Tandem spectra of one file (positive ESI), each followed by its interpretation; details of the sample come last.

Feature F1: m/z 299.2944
peak(79.0529, 9) [C6H7+] peak(81.0692, 92) [C6H9+] peak(83.0858, 74) [C6H11+] peak(85.0607, 7) peak(85.0999, 7) [C6H13+] peak(95.0848, 100) [C7H11+] peak(96.0874, 24) peak(97.0727, 7) peak(97.1000, 63) [C7H13+] peak(109.1006, 68) [C8H13+] peak(111.1145, 29) peak(123.1145, 33) peak(124.1207, 7) peak(137.1321, 32) [C10H17+] peak(151.1504, 19) peak(167.1755, 6) peak(169.1673, 10) peak(217.2699, 8) peak(263.2725, 18) [C19H35+ (2 H2O lost)] peak(281.2886, 29) peak(282.2933, 7) peak(299.2948, 7) [precursor]
-> Composition C19H39O2+; not identified further. Observed at 6.9 min.

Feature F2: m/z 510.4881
peak(75.0341, 6) peak(133.0874, 11) peak(208.2056, 29) [C14H26N+] peak(224.2366, 15) [C15H30N+] peak(226.2162, 16) [C14H28NO+] peak(233.2234, 6) peak(236.2367, 73) [C16H30N+] peak(237.2417, 23) peak(254.2467, 19) [C16H32NO+] peak(264.2691, 26) [C18H34N+] peak(265.2713, 14) peak(282.2785, 8) [C18H36NO+] peak(311.1638, 7) peak(463.4746, 7) peak(465.4117, 5) peak(474.4707, 17) peak(492.4290, 8) peak(492.4789, 100) [C32H62NO2+ (H2O lost)] peak(493.4125, 7) peak(493.4813, 68) peak(494.4791, 7) peak(508.5779, 41)
-> Ion C32H64NO3+, likely [M+H]+ of C32H63NO3; structure open. Class: Sphingolipids. Observed at 9.3 min.

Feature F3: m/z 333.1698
peak(121.0646, 53) [C8H9O+] peak(122.0680, 6) peak(135.0812, 7) peak(147.0797, 9) [C10H11O+] peak(153.0905, 10) [C9H13O2+] peak(159.0799, 11) [C11H11O+] peak(161.0954, 5) [C11H13O+] peak(167.1063, 4) [C10H15O2+] peak(171.0823, 6) peak(173.0950, 12) [C12H13O+] peak(225.1266, 5) [C16H17O+] peak(227.1435, 10) [C16H19O+] peak(237.1256, 3) peak(251.1426, 14) [C18H19O+ (CH6O4 lost)] peak(269.1537, 66) [C18H21O2+ (CH2O2 + H2O lost)] peak(270.1567, 12) peak(287.1640, 100) [C18H23O3+ (CH2O2 lost)] peak(288.1662, 21) peak(297.1491, 10) [C19H21O3+ (2 H2O lost)] peak(298.1519, 3) peak(315.1586, 8) [C19H23O4+ (H2O lost)] peak(333.1700, 53) [precursor]
-> Ion C19H25O5+, likely [M+H]+ of C19H24O5; structure open. Observed at 3.6 min.

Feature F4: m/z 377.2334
peak(102.0676, 9) peak(129.0686, 12) [C10H9+] peak(133.0838, 16) peak(155.1024, 9) peak(169.1011, 22) [C13H13+] peak(171.1168, 14) [C13H15+] peak(227.1447, 11) peak(239.1453, 11) peak(255.1783, 12) peak(277.1926, 14) [C21H25+] peak(297.2215, 13) [C21H29O+ (CH4O4 lost)] peak(313.2167, 51) [C21H29O2+ (CH2O2 + H2O lost)] peak(314.2267, 10) peak(315.2297, 16) [C21H31O2+ (CH2O3 lost)] peak(331.1795, 12) peak(331.2240, 70) [C21H31O3+ (CH2O2 lost)] peak(332.2309, 15) peak(355.2041, 9) peak(359.2221, 100) [C22H31O4+ (H2O lost)] peak(360.2289, 12) [C22H32O4+•] peak(361.2272, 8) peak(377.2335, 47) [precursor]
-> Ion C22H33O5+, likely [M+H]+ of C22H32O5; structure open. Observed at 3.6 min.

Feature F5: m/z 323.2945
peak(81.0699, 14) [C6H9+] peak(83.0841, 10) peak(87.0424, 18) peak(95.0861, 14) [C7H11+] peak(97.0998, 13) [C7H13+] peak(105.0680, 6) peak(109.1008, 21) [C8H13+] peak(113.0570, 5) peak(121.0998, 18) [C9H13+] peak(123.1177, 6) peak(133.1005, 6) [C10H13+] peak(135.1163, 10) [C10H15+] peak(137.1322, 5) [C10H17+] peak(147.1167, 13) [C11H15+] peak(149.1301, 6) peak(161.1330, 5) peak(191.1755, 5) peak(205.1945, 4) [C15H25+] peak(287.2739, 17) [C21H35+ (2 H2O lost)] peak(288.2750, 9) peak(305.2843, 22) [C21H37O+ (H2O lost)] peak(323.2954, 100) [precursor]
-> Composition C21H39O2+; not identified further. Observed at 6.7 min.

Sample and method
Organism: Homo sapiens
MS platform: maXis
Study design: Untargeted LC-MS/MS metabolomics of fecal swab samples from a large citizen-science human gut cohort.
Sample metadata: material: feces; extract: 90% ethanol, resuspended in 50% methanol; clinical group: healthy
Title: AmericanGut3K dataset
